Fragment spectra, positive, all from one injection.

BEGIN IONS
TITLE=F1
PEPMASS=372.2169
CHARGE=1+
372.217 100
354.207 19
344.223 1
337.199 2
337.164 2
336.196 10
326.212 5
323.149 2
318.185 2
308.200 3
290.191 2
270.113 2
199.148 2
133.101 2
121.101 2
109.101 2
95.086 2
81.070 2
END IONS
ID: The ion is C22H30NO4+. Elutes at 8.4 min.
Assigned peaks: 81.070 C6H9+; 95.086 C7H11+; 109.101 C8H13+; 121.101 C9H13+; 133.101 C10H13+; 199.148 C15H19+; 270.113 C16H16NO3+; 290.191 C21H24N+; 318.185 C22H24NO+; 326.212 C21H28NO2+; 336.196 C22H26NO2+; 344.223 C21H30NO3+; 354.207 C22H28NO3+; 372.217 C22H30NO4+ precursor

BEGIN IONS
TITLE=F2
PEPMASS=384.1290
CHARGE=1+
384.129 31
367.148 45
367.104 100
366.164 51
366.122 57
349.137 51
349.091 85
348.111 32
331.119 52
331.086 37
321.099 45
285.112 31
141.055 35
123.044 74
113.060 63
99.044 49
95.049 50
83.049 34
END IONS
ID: The ion is C17H22NO9+. Another ion of the same compound would help confirm this. Elutes at 1.8 min.
Assigned peaks: 83.049 C5H7O+; 95.049 C6H7O+; 99.044 C5H7O2+; 113.060 C6H9O2+; 123.044 C7H7O2+; 141.055 C7H9O3+; 349.091 C17H17O8+; 367.104 C17H19O9+; 384.129 C17H22NO9+ precursor

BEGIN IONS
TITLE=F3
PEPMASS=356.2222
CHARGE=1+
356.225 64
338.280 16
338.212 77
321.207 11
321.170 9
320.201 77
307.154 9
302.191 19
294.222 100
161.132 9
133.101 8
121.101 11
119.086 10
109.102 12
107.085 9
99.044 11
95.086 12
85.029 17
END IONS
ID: The ion is C22H30NO3+. Elutes at 9.2 min.
Assigned peaks: 85.029 C4H5O2+; 95.086 C7H11+; 99.044 C5H7O2+; 107.085 C8H11+; 109.102 C8H13+; 119.086 C9H11+; 121.101 C9H13+; 133.101 C10H13+; 161.132 C12H17+; 294.222 C21H28N+; 302.191 C22H24N+; 320.201 C22H26NO+; 338.212 C22H28NO2+; 356.225 C22H30NO3+ precursor

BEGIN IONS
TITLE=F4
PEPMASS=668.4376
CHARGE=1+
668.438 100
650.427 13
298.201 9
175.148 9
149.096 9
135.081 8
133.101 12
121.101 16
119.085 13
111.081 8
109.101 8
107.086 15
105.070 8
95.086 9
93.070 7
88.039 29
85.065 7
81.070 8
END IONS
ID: The ion is C36H62NO10+. Elutes at 8.1 min.
Assigned peaks: 81.070 C6H9+; 85.065 C5H9O+; 88.039 C3H6NO2+; 93.070 C7H9+; 95.086 C7H11+; 105.070 C8H9+; 107.086 C8H11+; 109.101 C8H13+; 111.081 C7H11O+; 119.085 C9H11+; 121.101 C9H13+; 133.101 C10H13+; 135.081 C9H11O+; 149.096 C10H13O+; 175.148 C13H19+; 298.201 C16H28NO4+; 650.427 C36H60NO9+; 668.438 C36H62NO10+ precursor

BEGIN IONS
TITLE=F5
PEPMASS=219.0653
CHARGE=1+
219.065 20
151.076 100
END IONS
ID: Tentative composition C12H11O4+. Elutes at 9.0 min.

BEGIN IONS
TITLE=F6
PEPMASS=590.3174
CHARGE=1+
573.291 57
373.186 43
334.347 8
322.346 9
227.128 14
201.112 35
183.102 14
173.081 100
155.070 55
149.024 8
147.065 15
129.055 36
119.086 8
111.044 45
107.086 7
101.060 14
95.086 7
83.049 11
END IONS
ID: Ion C28H48NO12+, likely [M+NH4]+ of C28H44O12; structure open. Elutes at 10.1 min.
Assigned peaks: 83.049 C5H7O+; 95.086 C7H11+; 101.060 C5H9O2+; 107.086 C8H11+; 111.044 C6H7O2+; 119.086 C9H11+; 129.055 C6H9O3+; 147.065 C6H11O4+; 149.024 C8H5O3+; 155.070 C8H11O3+; 173.081 C8H13O4+; 183.102 C10H15O3+; 201.112 C10H17O4+; 227.128 C12H19O4+; 322.346 C22H44N+; 334.347 C23H44N+; 373.186 C18H29O8+; 573.291 C28H45O12+

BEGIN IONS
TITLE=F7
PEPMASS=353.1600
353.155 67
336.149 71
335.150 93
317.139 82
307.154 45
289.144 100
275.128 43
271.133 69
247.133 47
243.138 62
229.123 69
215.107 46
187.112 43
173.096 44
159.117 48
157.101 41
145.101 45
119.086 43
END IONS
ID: No confident match or formula. Elutes at 5.5 min.

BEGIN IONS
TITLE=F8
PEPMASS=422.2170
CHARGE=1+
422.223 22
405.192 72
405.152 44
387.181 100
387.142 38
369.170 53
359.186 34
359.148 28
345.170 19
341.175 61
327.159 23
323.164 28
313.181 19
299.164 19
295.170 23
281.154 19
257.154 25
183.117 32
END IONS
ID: Ion C22H32NO7+, likely [M+NH4]+ of C22H28O7; structure open. Elutes at 6.8 min.
Assigned peaks: 183.117 C14H15+; 257.154 C17H21O2+; 281.154 C19H21O2+; 295.170 C20H23O2+; 299.164 C19H23O3+; 313.181 C20H25O3+; 323.164 C21H23O3+; 327.159 C20H23O4+; 341.175 C21H25O4+; 345.170 C20H25O5+; 359.148 C20H23O6+; 359.186 C21H27O5+; 369.170 C22H25O5+; 387.181 C22H27O6+; 405.192 C22H29O7+; 422.223 C22H32NO7+ precursor

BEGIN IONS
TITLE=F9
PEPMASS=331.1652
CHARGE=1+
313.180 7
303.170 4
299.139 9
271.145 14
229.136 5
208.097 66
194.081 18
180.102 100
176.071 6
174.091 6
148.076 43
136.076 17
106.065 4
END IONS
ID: The ion is C18H23N2O4+. Elutes at 7.0 min.
Assigned peaks: 106.065 C7H8N+; 136.076 C8H10NO+; 148.076 C9H10NO+; 174.091 C11H12NO+; 176.071 C10H10NO2+; 180.102 C10H14NO2+; 194.081 C10H12NO3+; 208.097 C11H14NO3+; 271.145 C16H19N2O2+; 299.139 C17H19N2O3+; 303.170 C17H23N2O3+

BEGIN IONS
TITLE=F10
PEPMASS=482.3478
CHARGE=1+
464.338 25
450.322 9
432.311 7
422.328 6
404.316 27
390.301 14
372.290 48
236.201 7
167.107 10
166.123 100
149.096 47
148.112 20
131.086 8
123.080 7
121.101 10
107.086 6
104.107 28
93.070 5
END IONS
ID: The ion is C27H48NO6+. Elutes at 10.6 min.
Assigned peaks: 93.070 C7H9+; 104.107 C5H14NO+; 107.086 C8H11+; 121.101 C9H13+; 123.080 C8H11O+; 131.086 C10H11+; 148.112 C10H14N+; 149.096 C10H13O+; 166.123 C10H16NO+; 167.107 C10H15O2+; 236.201 C15H26NO+; 372.290 C24H38NO2+; 390.301 C24H40NO3+; 404.316 C25H42NO3+; 422.328 C25H44NO4+; 432.311 C26H42NO4+; 450.322 C26H44NO5+; 464.338 C27H46NO5+

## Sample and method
Source given for the study: environmental samples
Acquired on: Q Exactive
Study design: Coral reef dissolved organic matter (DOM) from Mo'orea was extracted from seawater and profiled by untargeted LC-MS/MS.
Setting: coral reef, Mo'orea
Method: Q Exactive LC-MS/MS, PPL extract
Material: seawater DOM (PPL extract)
Dataset: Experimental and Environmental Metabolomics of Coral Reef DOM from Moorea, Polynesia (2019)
